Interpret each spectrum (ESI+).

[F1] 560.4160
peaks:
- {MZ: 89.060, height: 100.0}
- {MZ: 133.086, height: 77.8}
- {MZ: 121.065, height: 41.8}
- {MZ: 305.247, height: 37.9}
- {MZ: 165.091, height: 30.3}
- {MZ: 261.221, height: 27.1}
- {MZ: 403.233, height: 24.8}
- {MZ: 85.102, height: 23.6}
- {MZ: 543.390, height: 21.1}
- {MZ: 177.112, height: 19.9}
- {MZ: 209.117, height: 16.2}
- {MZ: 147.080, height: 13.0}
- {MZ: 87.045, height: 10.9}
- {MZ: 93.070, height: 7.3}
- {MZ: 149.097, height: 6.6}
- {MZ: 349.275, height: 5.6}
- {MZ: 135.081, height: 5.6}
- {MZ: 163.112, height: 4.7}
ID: C30H58NO8+; most likely C30H54O8 as [M+NH4]+. No structure assigned. Eluted at 10.8 min.
Fragment ions: 543.390 = C30H55O8+ loss of NH3 | 403.233 = C20H35O8+ loss of C10H23N | 261.221 = C18H29O+ | 209.117 = C12H17O3+ | 165.091 = C10H13O2+ | 163.112 = C11H15O+ | 149.097 = C10H13O+ | 147.080 = C10H11O+ | 135.081 = C9H11O+ | 121.065 = C8H9O+ | 93.070 = C7H9+ | 87.045 = C4H7O2+ | 85.102 = C6H13+

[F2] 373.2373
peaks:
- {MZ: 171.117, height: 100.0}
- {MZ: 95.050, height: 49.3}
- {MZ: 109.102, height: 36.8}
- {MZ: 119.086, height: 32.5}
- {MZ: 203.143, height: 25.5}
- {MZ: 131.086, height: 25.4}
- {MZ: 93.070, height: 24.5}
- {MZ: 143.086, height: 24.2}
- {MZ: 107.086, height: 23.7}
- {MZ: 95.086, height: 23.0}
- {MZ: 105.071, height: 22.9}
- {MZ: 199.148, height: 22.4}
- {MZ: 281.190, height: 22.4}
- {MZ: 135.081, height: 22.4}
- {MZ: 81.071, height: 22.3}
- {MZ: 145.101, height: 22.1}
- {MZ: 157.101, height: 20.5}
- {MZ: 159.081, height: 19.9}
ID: The ion is C23H33O4+. Eluted at 10.6 min.
Fragment ions: 203.143 = C14H19O+ loss of C9H14O3 | 199.148 = C15H19+ loss of C8H14O4 | 171.117 = C13H15+ | 159.081 = C11H11O+ | 157.101 = C12H13+ | 143.086 = C11H11+ | 135.081 = C9H11O+ | 131.086 = C10H11+ | 119.086 = C9H11+ | 109.102 = C8H13+ | 107.086 = C8H11+ | 105.071 = C8H9+ | 95.086 = C7H11+ | 95.050 = C6H7O+ | 93.070 = C7H9+ | 81.071 = C6H9+

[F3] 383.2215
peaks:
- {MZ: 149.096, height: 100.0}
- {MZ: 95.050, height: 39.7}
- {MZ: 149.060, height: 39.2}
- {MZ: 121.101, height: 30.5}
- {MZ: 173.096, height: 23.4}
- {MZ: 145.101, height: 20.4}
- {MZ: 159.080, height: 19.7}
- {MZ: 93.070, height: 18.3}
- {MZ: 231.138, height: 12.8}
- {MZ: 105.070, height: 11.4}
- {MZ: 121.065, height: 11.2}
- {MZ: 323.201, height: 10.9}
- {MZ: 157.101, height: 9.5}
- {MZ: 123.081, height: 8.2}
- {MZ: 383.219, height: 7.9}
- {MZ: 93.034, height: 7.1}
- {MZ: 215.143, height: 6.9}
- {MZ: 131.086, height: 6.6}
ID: The ion is C24H31O4+. Eluted at 10.9 min.
Fragment ions: 383.219 = precursor | 231.138 = C15H19O2+ loss of C9H12O2 | 215.143 = C15H19O+ loss of C9H12O3 | 173.096 = C12H13O+ | 159.080 = C11H11O+ | 157.101 = C12H13+ | 149.096 = C10H13O+ | 149.060 = C9H9O2+ | 131.086 = C10H11+ | 123.081 = C8H11O+ | 121.065 = C8H9O+ | 105.070 = C8H9+ | 95.050 = C6H7O+ | 93.070 = C7H9+ | 93.034 = C6H5O+

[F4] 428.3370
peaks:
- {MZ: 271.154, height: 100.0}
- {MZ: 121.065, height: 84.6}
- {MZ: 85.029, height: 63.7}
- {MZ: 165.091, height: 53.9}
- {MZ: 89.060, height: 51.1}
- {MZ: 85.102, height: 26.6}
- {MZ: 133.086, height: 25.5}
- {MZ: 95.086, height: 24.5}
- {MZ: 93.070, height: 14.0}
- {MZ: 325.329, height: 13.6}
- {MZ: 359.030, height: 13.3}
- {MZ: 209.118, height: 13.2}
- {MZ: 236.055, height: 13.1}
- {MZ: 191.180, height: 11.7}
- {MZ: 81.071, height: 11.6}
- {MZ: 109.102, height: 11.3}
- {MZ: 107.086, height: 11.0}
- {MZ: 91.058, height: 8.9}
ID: C24H46NO5+; most likely C24H42O5 as [M+NH4]+. No structure assigned. Eluted at 10.8 min.
Fragment ions: 271.154 = C14H23O5+ loss of C10H23N | 209.118 = C12H17O3+ | 191.180 = C14H23+ | 165.091 = C10H13O2+ | 121.065 = C8H9O+ | 109.102 = C8H13+ | 107.086 = C8H11+ | 95.086 = C7H11+ | 93.070 = C7H9+ | 85.102 = C6H13+ | 85.029 = C4H5O2+ | 81.071 = C6H9+

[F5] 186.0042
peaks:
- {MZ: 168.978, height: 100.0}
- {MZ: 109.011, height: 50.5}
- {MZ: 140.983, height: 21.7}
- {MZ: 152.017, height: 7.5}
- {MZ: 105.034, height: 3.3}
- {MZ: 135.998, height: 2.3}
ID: The ion is C7H8NOS2+. Eluted at 10.9 min.
Fragment ions: 168.978 = C7H5OS2+ loss of NH3 | 152.017 = C7H6NOS+ loss of H2S | 140.983 = C6H5S2+ loss of CH3NO | 109.011 = C6H5S+ loss of CH3NOS

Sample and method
Source given for the study: environmental samples
Mass spectrometer: Q Exactive
Preparation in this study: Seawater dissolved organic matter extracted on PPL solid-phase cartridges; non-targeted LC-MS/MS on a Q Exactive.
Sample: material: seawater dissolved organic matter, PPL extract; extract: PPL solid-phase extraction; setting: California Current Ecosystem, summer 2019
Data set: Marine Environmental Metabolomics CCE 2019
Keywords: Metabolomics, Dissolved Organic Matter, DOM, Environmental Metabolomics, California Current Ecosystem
